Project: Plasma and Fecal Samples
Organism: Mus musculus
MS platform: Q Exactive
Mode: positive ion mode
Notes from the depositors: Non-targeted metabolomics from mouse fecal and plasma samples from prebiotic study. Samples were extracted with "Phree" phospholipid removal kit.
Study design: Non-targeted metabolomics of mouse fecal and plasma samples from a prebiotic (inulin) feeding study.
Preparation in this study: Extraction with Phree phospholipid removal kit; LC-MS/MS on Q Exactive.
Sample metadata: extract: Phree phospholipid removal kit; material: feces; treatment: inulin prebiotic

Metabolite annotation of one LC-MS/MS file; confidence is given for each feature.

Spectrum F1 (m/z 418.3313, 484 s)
105.0704 / 22 C8H9+; 218.1906 / 100 C15H24N+; 287.2009 / 4 C19H27O2+ (C7H17NO lost); 304.2274 / 6 C19H30NO2+ (C7H14O lost); 305.2116 / 4; 333.2063 / 8; 351.2156 / 4; 365.2332 / 4; 383.2818 / 5; 418.3338 / 43 C26H44NO3+ precursor
Call: The ion is C26H44NO3+.

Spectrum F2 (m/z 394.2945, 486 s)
81.0706 / 28 C6H9+; 95.0861 / 29 C7H11+; 109.1016 / 15 C8H13+; 123.1170 / 10 C9H15+; 293.2474 / 10; 295.2441 / 9; 305.2267 / 8 C23H29+ (H11NO4 lost); 323.2371 / 41 C23H31O+ (H9NO3 lost); 341.2478 / 100 C23H33O2+ (2 H2O + NH3 lost); 359.2584 / 52 C23H35O3+ (H2O + NH3 lost)
Call: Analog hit: ChenoDeoxyCholic acid | CC(CCC(=O)O)C1CCC2C3C(O)CC4CC(O)CCC4(C)C3CCC12C | [M+NH4]+ | delta -16.0313 | -CH4. That gives C23H36O4 ([M+NH4]+). The formula is firmer than the structure.

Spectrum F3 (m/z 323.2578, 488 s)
81.0706 / 40 C6H9+; 95.0861 / 52 C7H11+; 107.0860 / 30 C8H11+; 109.1017 / 33 C8H13+; 137.0963 / 58 C9H13O+ (C11H22O2 lost); 149.1327 / 33 C11H17+ (C9H18O3 lost); 165.0912 / 39 C10H13O2+ (C10H22O lost); 193.1226 / 34 C12H17O2+ (C8H18O lost); 305.2471 / 62 C20H33O2+ (H2O lost); 323.2579 / 100 C20H35O3+ precursor
Call: The ion is C20H35O3+.

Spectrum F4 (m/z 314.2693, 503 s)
81.0705 / 22 C6H9+; 95.0861 / 23 C7H11+; 107.0862 / 12 C8H11+; 109.1015 / 12 C8H13+; 121.1015 / 19 C9H13+ (C9H23NO3 lost); 135.1170 / 13 C10H15+ (C8H21NO3 lost); 250.2531 / 100 C17H32N+ (CH2O2 + H2O lost); 268.2638 / 48 C17H34NO+ (CH2O2 lost); 296.2589 / 37 C18H34NO2+ (H2O lost); 314.2693 / 18 C18H36NO3+ precursor
Call: Ion C18H36NO3+, likely [M+H]+ of C18H35NO3; structure open.
Possible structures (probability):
- CCCCCCC=CCCCCCCCC(O)C(N)C(=O)O as [M+H]+ (in silico), p=0.13
- Simplifungin, CCCCCCC(O)CCCCCCCCC(O)C(N)C(=O)O as [M+H-H2O]+, p=0.05
- none of these, p=0.82

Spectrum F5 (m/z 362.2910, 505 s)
99.0810 / 8 C6H11O+; 109.1017 / 10 C8H13+; 141.1276 / 16 C9H17O+; 169.1225 / 10 C10H17O2+ (C9H23NO3 lost); 173.1176 / 11 C9H17O3+ (C10H23NO2 lost); 187.1330 / 7 C10H19O3+ (C9H21NO2 lost); 277.2164 / 42 C18H29O2+ (CH11NO3 lost); 295.2270 / 100 C18H31O3+ (CH9NO2 lost); 309.2424 / 10 C19H33O3+ (2 H2O + NH3 lost); 327.2531 / 8 C19H35O4+ (H2O + NH3 lost)
Call: Ion C19H40NO5+, likely [M+NH4]+ of C19H36O5; structure open. Class: Fatty Acyls.

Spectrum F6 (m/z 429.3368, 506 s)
81.0706 / 25 C6H9+; 95.0862 / 33 C7H11+; 105.0704 / 43 C8H9+; 109.1017 / 21 C8H13+; 159.1171 / 39 C12H15+; 161.1328 / 21 C12H17+; 255.2108 / 20 C19H27+ (C9H18O3 lost); 257.1063 / 29; 383.2108 / 43; 411.3261 / 100 C28H43O2+ (H2O lost)
Call: The ion is C28H45O3+.
Possible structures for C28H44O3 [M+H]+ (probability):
- CC(C=CC(C)C1CCC2C3CC=C4CC(O)CCC4(C)C3CCC12C)C(C)C(=O)O (in silico), p=0.13
- none of these, p=0.87

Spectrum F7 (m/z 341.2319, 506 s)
95.0861 / 37 C7H11+; 99.0810 / 45 C6H11O+; 107.0860 / 40 C8H11+; 111.0809 / 34 C7H11O+; 125.0965 / 38 C8H13O+; 135.1171 / 61 C10H15+; 263.2008 / 100 C17H27O2+ (C2H6O3 lost); 273.1853 / 37 C18H25O2+ (CH8O3 lost); 291.1958 / 73 C18H27O3+ (CH6O2 lost); 341.2332 / 38 C19H33O5+ precursor
Call: Ion formula probably C19H33O5+.

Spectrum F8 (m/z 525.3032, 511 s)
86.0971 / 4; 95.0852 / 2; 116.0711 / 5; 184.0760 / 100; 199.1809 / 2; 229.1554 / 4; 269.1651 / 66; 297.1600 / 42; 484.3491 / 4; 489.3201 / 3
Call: Not annotated.

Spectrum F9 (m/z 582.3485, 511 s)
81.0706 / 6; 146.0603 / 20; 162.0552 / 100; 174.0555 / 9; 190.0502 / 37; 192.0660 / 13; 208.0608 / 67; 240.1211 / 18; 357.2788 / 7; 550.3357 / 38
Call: Unknown.

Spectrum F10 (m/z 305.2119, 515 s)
81.0706 / 60 C6H9+; 107.0860 / 34 C8H11+ (C11H18O3 lost); 109.0652 / 33 C7H9O+ (C12H20O2 lost); 119.0859 / 52 C9H11+ (C10H18O3 lost); 131.0858 / 33 C10H11+ (C9H18O3 lost); 135.0807 / 49 C9H11O+ (C10H18O2 lost); 145.1013 / 45 C11H13+ (C8H16O3 lost); 147.0807 / 36 C10H11O+ (C9H18O2 lost); 273.1851 / 82; 305.2130 / 100 C19H29O3+ precursor
Call: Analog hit: FA 18:3;O2 | [M+H-H2O]+ | delta +12.0000 | +C. Ion formula C19H29O3+. The formula is firmer than the structure.

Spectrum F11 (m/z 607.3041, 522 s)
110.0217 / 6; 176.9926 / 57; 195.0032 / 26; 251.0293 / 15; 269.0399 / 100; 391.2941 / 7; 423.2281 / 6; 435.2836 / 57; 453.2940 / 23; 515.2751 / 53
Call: Not annotated.

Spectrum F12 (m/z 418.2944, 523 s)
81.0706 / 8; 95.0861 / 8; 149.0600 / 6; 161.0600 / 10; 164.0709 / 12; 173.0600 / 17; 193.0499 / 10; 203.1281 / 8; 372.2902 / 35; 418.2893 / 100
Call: Not annotated.

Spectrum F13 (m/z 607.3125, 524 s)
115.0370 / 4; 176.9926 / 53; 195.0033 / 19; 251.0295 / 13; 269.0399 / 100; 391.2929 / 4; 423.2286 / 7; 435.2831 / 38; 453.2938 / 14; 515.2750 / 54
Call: No annotation.

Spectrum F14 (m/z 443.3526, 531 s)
81.0706 / 20 C6H9+; 95.0861 / 29 C7H11+; 109.1017 / 25 C8H13+; 121.1015 / 17 C9H13+; 149.0962 / 25; 159.1170 / 34 C12H15+; 161.1327 / 19 C12H17+; 173.1327 / 21 C13H17+; 255.2110 / 20 C19H27+ (C10H20O3 lost); 425.3431 / 100 C29H45O2+ (H2O lost)
Call: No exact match. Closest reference: 7alpha-Hydroxycholesterol, CC(C)CCCC(C)C1CCC2C3C(O)C=C4CC(O)CCC4(C)C3CCC12C ([M+H-H2O]+ 385.3465), shifted by +58.0055 (+C2H2O2). Ion formula C29H47O3+. The scaffold is a hypothesis.

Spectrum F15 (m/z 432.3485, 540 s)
81.0706 / 2; 105.0704 / 31 C8H9+; 218.1906 / 100 C15H24N+; 232.2062 / 41 C16H26N+; 260.2371 / 2; 304.2274 / 8 C19H30NO2+ (C8H16O lost); 318.2431 / 3; 396.3113 / 2; 414.3199 / 2; 432.3486 / 47 C27H46NO3+ precursor
Call: The ion is C27H46NO3+.

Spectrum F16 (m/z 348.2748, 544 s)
93.0705 / 8 C7H9+; 107.0860 / 8 C8H11+; 121.1016 / 20 C9H13+; 135.1171 / 9 C10H15+; 213.1640 / 13; 231.1746 / 13 C16H23O+ (C2H15NO4 lost); 249.1852 / 100 C16H25O2+ (C2H13NO3 lost); 263.2008 / 8 C17H27O2+ (CH11NO3 lost); 281.2114 / 59 C17H29O3+ (CH9NO2 lost); 313.2376 / 13 C18H33O4+ (H2O + NH3 lost)
Call: Ion C18H38NO5+, likely [M+NH4]+ of C18H34O5; structure open. Class: Fatty Acyls.
Possible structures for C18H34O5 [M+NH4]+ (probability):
- COC(=O)CCCCCCCC(O)CCCCCCC(=O)OC (in silico), p=0.11
- COC(=O)CCCCCCCCC(O)CCCCCC(=O)OC (in silico), p=0.03
- none of these, p=0.86

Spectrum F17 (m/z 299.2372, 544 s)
81.0705 / 15 C6H9+; 95.0861 / 20 C7H11+; 109.1016 / 17 C8H13+ (C13H18O lost); 121.1015 / 13 C9H13+ (C12H18O lost); 135.0807 / 20 C9H11O+ (C12H20 lost); 159.1170 / 13 C12H15+ (C9H16O lost); 161.1326 / 12 C12H17+ (C9H14O lost); 281.2265 / 100 C21H29+ (H2O lost); 282.2792 / 20; 299.2368 / 66 C21H31O+ precursor
Call: The ion is C21H31O+. Class: Steroids and steroid derivatives.

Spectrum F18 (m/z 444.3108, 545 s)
81.0706 / 9 C6H9+; 95.0861 / 9 C7H11+; 109.1016 / 5 C8H13+; 149.0599 / 6 C9H9O2+; 161.0599 / 9 C10H9O2+; 164.0707 / 15 C9H10NO2+; 173.0599 / 12 C11H9O2+; 193.0498 / 5 C10H9O4+; 398.3056 / 31 C26H40NO2+ (CH2O2 lost); 444.3105 / 100 C27H42NO4+ precursor
Call: Ion formula probably C27H42NO4+.
Possible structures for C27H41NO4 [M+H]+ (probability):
- CCC=CCC=CCC=CCCCCCCCCNC(Cc1ccc(O)c(O)c1)C(=O)O (in silico), p=0.10
- none of these, p=0.90

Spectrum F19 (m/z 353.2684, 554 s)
81.0706 / 25 C6H9+; 93.0705 / 10 C7H9+; 95.0861 / 21 C7H11+; 99.0810 / 27 C6H11O+; 107.0860 / 10 C8H11+; 109.1016 / 11 C8H13+; 147.1170 / 19 C11H15+; 261.2215 / 15 C18H29O+ (C3H8O3 lost); 279.2319 / 12 C18H31O2+ (C3H6O2 lost); 353.2671 / 100 C21H37O4+ precursor
Call: Formula only (level 4): C21H36O4, [M+H]+.

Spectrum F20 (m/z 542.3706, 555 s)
95.0861 / 39 C7H11+; 109.1018 / 35 C8H13+; 139.1119 / 39 C9H15O+; 151.1122 / 36 C10H15O+; 173.1178 / 52 C9H17O3+; 275.2008 / 34 C18H27O2+; 293.2116 / 100 C18H29O3+; 307.2271 / 64 C19H31O3+; 356.2440 / 34 C19H34NO5+ (C10H18O3 lost); 370.2591 / 32 C20H36NO5+ (C9H16O3 lost)
Call: The ion is C29H52NO8+.

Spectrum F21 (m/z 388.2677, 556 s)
81.0706 / 53 C6H9+; 95.0861 / 45 C7H11+; 109.1017 / 35 C8H13+; 261.1853 / 100 C17H25O2+ (C3H13NO4 lost); 275.2008 / 47 C18H27O2+ (C2H11NO4 lost); 293.2115 / 88 C18H29O3+ (C2H9NO3 lost); 303.2319 / 35; 325.2377 / 38 C19H33O4+ (CH5NO2 lost); 353.2688 / 33; 370.3312 / 31
Call: The ion is C20H38NO6+.

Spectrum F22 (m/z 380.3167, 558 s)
81.0706 / 2; 83.0862 / 1; 84.0816 / 2; 96.0450 / 79 C5H6NO+; 109.1018 / 1; 114.0556 / 1; 380.3165 / 100 C23H42NO3+ precursor
Call: The ion is C23H42NO3+.

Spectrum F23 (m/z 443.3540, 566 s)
81.0707 / 31 C6H9+; 95.0862 / 35 C7H11+; 105.0705 / 26 C8H9+; 109.1017 / 24 C8H13+; 133.1016 / 25 C10H13+; 149.0965 / 46; 159.1172 / 57 C12H15+; 161.1327 / 24 C12H17+; 173.1328 / 25 C13H17+; 425.3433 / 100 C29H45O2+ (H2O lost)
Call: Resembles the [M+H-H2O]+ spectrum of 7alpha-Hydroxycholesterol (CC(C)CCCC(C)C1CCC2C3C(O)C=C4CC(O)CCC4(C)C3CCC12C, m/z 385.3465); the precursor differs by +C2H2O2. Ion formula C29H47O3+. Treat the relationship as a lead only.

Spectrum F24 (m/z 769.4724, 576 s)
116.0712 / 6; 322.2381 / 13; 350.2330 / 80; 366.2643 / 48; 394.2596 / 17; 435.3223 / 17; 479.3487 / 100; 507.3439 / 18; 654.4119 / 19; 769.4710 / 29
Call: No confident match or formula.

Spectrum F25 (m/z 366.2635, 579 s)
88.1128 / 13 C5H14N+; 97.1018 / 5 C7H13+; 107.0860 / 3 C8H11+; 125.0964 / 8 C8H13O+; 182.1543 / 4 C11H20NO+ (C10H16O3 lost); 203.1282 / 4 C10H19O4+ (C11H17N lost); 236.1646 / 4 C14H22NO2+ (C7H14O2 lost); 334.2381 / 10 C20H32NO3+ (CH4O lost); 348.2545 / 7 C21H34NO3+ (H2O lost); 366.2626 / 100 C21H36NO4+ precursor
Call: The ion is C21H36NO4+.

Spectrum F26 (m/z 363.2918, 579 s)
83.0862 / 9 C6H11+; 97.1018 / 9 C7H13+; 123.0444 / 100 C7H7O2+; 137.0600 / 12 C8H9O2+; 149.0600 / 37 C9H9O2+; 149.1075 / 12; 163.0756 / 62 C10H11O2+; 345.2797 / 10 C23H37O2+ (H2O lost); 345.3264 / 23; 363.2901 / 12 C23H39O3+ precursor
Call: The ion is C23H39O3+.

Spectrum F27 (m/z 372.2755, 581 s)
81.0707 / 27 C6H9+; 89.0426 / 51; 121.1016 / 31 C9H13+; 255.1747 / 42 C18H23O+ (C2H15NO4 lost); 273.1852 / 100 C18H25O2+ (C2H13NO3 lost); 277.2165 / 26 C18H29O2+ (C2H9NO3 lost); 287.2009 / 40 C19H27O2+ (CH11NO3 lost); 291.1957 / 37 C18H27O3+ (C2H11NO2 lost); 305.2115 / 62 C19H29O3+ (CH9NO2 lost); 323.2220 / 66 C19H31O4+ (CH7NO lost)
Call: Ion C20H38NO5+, likely [M+NH4]+ of C20H34O5; structure open.

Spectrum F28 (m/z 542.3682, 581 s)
116.1074 / 37 C6H14NO+; 184.1335 / 10 C10H18NO2+; 191.1068 / 10 C12H15O2+; 198.1491 / 10 C11H20NO2+; 208.1336 / 10 C12H18NO2+; 240.1595 / 19 C13H22NO3+; 282.2067 / 14 C16H28NO3+; 324.2172 / 53 C18H30NO4+; 356.2436 / 100 C19H34NO5+ (C10H18O3 lost); 444.2962 / 11 C23H42NO7+ (C6H10O lost)
Call: Ion C29H52NO8+; neutral C29H51NO8, RDBE 5; structure open.

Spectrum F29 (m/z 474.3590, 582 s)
81.0707 / 6 C6H9+; 149.0600 / 7 C9H9O2+; 161.0602 / 8 C10H9O2+; 164.0708 / 11 C9H10NO2+; 173.0601 / 13 C11H9O2+; 175.0756 / 6 C11H11O2+; 193.0500 / 7 C10H9O4+; 297.3351 / 10; 428.3530 / 31 C28H46NO2+ (CH2O2 lost); 474.3562 / 100 C29H48NO4+ precursor
Call: The ion is C29H48NO4+. Class: Carboxylic acids and derivatives.

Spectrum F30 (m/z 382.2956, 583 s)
81.0706 / 7 C6H9+; 89.0427 / 3; 95.0862 / 6 C7H11+; 102.0556 / 40 C4H8NO2+; 109.1017 / 3; 120.0660 / 100 C4H10NO3+; 322.3472 / 11; 341.2072 / 4; 364.2799 / 4; 382.2949 / 17 C22H40NO4+ precursor
Call: The ion is C22H40NO4+.

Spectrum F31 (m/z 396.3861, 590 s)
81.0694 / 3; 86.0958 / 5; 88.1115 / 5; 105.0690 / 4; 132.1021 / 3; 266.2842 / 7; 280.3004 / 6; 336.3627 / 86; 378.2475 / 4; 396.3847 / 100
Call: Unknown.

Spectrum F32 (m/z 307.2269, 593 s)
79.0549 / 62 C6H7+; 93.0704 / 49 C7H9+; 97.1017 / 56 C7H13+; 107.0859 / 100 C8H11+; 119.0858 / 35 C9H11+ (C10H20O3 lost); 125.0963 / 85 C8H13O+ (C11H18O2 lost); 133.1013 / 39 C10H13+ (C9H18O3 lost); 149.0962 / 94 C10H13O+ (C9H18O2 lost); 203.1278 / 39; 275.2005 / 78 C18H27O2+ (CH4O lost)
Call: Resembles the [M+H]+ spectrum of FA 18:4;O (m/z 293.2111); the precursor differs by +CH2. So [M+H]+ of C19H30O3. Suggests one more CH2 (methylated form or homolog). The scaffold is a hypothesis.

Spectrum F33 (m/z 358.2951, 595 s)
76.0400 / 100 C2H6NO2+; 83.0862 / 21 C6H11+; 97.1017 / 44 C7H13+; 107.0860 / 25 C8H11+; 120.0659 / 30 C4H10NO3+; 121.1015 / 20 C9H13+; 125.0964 / 52 C8H13O+; 203.1280 / 66 C10H19O4+ (C10H21N lost); 277.2164 / 34 C18H29O2+ (C2H11NO2 lost); 340.2851 / 28 C20H38NO3+ (H2O lost)
Call: The ion is C20H40NO4+.

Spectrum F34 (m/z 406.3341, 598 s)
95.0861 / 4; 105.0705 / 3; 107.0497 / 100 C7H7O+; 133.0651 / 20 C9H9O+; 150.0913 / 4 C9H12NO+; 151.0757 / 4 C9H11O2+; 168.1022 / 65 C9H14NO2+; 388.2835 / 5; 388.3215 / 7 C25H42NO2+ (H2O lost); 406.3370 / 15 C25H44NO3+ precursor
Call: Ion C25H44NO3+, likely [M+H]+ of C25H43NO3; structure open. Class: Benzene and substituted derivatives.
Possible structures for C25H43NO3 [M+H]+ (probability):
- CCCCCCCCCCCCCCCC(=O)NC(CO)Cc1ccc(O)cc1 (in silico), p=0.17
- none of these, p=0.83

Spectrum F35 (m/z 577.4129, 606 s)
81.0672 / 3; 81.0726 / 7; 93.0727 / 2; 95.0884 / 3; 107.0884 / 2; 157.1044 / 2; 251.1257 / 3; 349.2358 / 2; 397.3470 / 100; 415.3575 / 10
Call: No confident match or formula.

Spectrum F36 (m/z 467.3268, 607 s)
81.0706 / 4; 130.0654 / 6 C9H8N+; 132.0809 / 4 C9H10N+; 144.0809 / 4; 146.0602 / 17 C9H8NO+; 159.0919 / 35 C10H11N2+; 188.0708 / 100 C11H10NO2+; 205.0974 / 29 C11H13N2O2+; 421.3215 / 6 C28H41N2O+ (CH2O2 lost); 467.3330 / 4 C29H43N2O3+ precursor
Call: Ion C29H43N2O3+, likely [M+H]+ of C29H42N2O3; structure open.

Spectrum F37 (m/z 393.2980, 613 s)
81.0705 / 2; 95.0861 / 2; 111.0445 / 2; 123.0443 / 100 C7H7O2+; 137.0599 / 3; 149.0598 / 2; 163.0753 / 1; 333.2787 / 2; 361.2740 / 25 C23H37O3+ (CH4O lost); 375.3260 / 14
Call: Ion C24H41O4+, likely [M+H]+ of C24H40O4; structure open.
Possible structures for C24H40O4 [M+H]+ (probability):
- COC(=O)CCCCCCCCCCCCCCCCc1cc(O)cc(O)c1 (in silico), p=0.13
- none of these, p=0.87

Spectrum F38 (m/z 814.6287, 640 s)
81.0706 / 15 C6H9+; 83.0862 / 22 C6H11+; 87.0447 / 13 C4H7O2+; 89.0603 / 100 C4H9O2+; 95.0861 / 15 C7H11+; 97.1017 / 29 C7H13+; 111.1173 / 13 C8H15+; 117.0913 / 16 C6H13O2+; 133.0861 / 58 C6H13O3+; 177.1124 / 18 C8H17O4+
Call: Ion C42H88NO13+, likely [M+NH4]+ of C42H84O13; structure open.
Possible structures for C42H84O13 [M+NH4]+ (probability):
- CCCCCCCCC=CCCCCCCCCOCCOCCOCCOCCOCCOCCOCCOCCOCCOCCOCCOCCO (in silico), p=0.14
- none of these, p=0.86
